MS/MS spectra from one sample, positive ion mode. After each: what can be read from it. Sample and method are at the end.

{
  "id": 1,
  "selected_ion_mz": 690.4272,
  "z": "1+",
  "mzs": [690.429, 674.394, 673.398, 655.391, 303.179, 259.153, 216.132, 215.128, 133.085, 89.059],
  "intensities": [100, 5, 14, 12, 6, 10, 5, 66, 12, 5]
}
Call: Likely formula C31H60O15 ([M+NH4]+, ion C31H64NO15+). Estimated probability 0.91. RT = 4.0 min.
Possible structures for C31H60O15 [M+NH4]+ (probability): O=C(O)CCCCCCCC(=O)OCCOCCOCCOCCOCCOCCOCCOCCOCCOCCOCCO (in silico), p=19%; something else, p=81%

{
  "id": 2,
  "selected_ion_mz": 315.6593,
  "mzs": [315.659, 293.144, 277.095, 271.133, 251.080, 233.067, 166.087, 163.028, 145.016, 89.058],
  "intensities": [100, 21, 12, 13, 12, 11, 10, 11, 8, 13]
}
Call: No confident match or formula. RT = 3.1 min

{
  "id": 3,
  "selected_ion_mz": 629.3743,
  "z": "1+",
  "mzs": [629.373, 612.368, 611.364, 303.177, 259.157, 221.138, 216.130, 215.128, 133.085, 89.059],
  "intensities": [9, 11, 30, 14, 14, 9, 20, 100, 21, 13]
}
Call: Likely formula C29H56O14 ([M+H]+, ion C29H57O14+). Estimated probability 0.96. RT = 4.0 min.
Possible structures for C29H56O14 [M+H]+ (probability): O=C(O)CCCCCCCC(=O)OCCOCCOCCOCCOCCOCCOCCOCCOCCOCCO (in silico), p=20%; something else, p=80%

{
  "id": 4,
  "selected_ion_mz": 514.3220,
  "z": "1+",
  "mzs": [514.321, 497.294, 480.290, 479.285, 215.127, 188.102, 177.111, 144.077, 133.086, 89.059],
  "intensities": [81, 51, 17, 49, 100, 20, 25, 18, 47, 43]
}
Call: Likely formula C23H44O11 ([M+NH4]+, ion C23H48NO11+). Estimated probability 0.92. RT = 3.9 min.
Possible structures for C23H44O11 [M+NH4]+ (probability): O=C(O)CCCCCCCC(=O)OCCOCCOCCOCCOCCOCCOCCO (in silico), p=20%; something else, p=80%

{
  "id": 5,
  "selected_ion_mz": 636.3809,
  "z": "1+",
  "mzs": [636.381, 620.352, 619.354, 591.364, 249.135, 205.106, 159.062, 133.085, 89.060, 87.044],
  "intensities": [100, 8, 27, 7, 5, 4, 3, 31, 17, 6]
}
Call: Composition C27H58NO15+; not identified further. Estimated probability 0.90. RT = 3.3 min.
Possible structures for C27H54O15 [M+NH4]+ (probability): O=C(O)CCOCCOCCOCCOCCOCCOCCOCCOCCOCCOCCOCCOCCO, p=29%; COC(=O)COCCOCCOCCOCCOCCOCCOCCOCCOCCOCCOCCOCCO, p=7%; something else, p=64%

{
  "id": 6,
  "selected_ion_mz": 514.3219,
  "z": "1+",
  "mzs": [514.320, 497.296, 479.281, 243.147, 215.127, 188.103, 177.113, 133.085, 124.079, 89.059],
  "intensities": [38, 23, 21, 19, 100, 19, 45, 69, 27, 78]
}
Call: Likely formula C23H44O11 ([M+NH4]+, ion C23H48NO11+). Estimated probability 0.91. RT = 3.9 min.
Possible structures for C23H44O11 [M+NH4]+ (probability): O=C(O)CCCCCCCC(=O)OCCOCCOCCOCCOCCOCCOCCO (in silico), p=18%; something else, p=82%

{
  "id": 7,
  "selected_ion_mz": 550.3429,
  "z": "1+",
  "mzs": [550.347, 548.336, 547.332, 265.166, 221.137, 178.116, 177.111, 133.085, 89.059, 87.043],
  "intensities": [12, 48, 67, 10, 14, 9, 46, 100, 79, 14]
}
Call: Likely formula C23H48O13 ([M+NH4]+, ion C23H52NO13+). Class: Organooxygen compounds. Estimated probability 0.98. RT = 3.0 min.
Possible structures for C23H48O13 [M+NH4]+ (probability): OCCOCCOCCOCCOCCOCCOCCOCCOCCOCCOCCOCO (in silico), p=6%; OCCOCCOCCOCCOCCOCCOCCOCCOCCOCCOCC(O)CO (in silico), p=5%; something else, p=89%

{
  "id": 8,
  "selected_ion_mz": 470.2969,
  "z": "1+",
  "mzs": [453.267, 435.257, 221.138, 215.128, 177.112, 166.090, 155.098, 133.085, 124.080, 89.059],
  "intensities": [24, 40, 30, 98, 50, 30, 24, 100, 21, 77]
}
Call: Likely formula C21H40O10 ([M+NH4]+, ion C21H44NO10+). Estimated probability 0.90. RT = 3.8 min.
Possible structures for C21H40O10 [M+NH4]+ (probability): O=C(O)CCCCCCCC(=O)OCCOCCOCCOCCOCCOCCO (in silico), p=17%; something else, p=83%

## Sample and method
Organism or sample type: Homo sapiens
MS platform: maXis
Study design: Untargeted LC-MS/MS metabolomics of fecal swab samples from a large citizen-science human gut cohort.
Clinical group: healthy
Extract: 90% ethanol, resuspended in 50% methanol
Material: feces
Dataset: AmericanGut3K dataset
Accession: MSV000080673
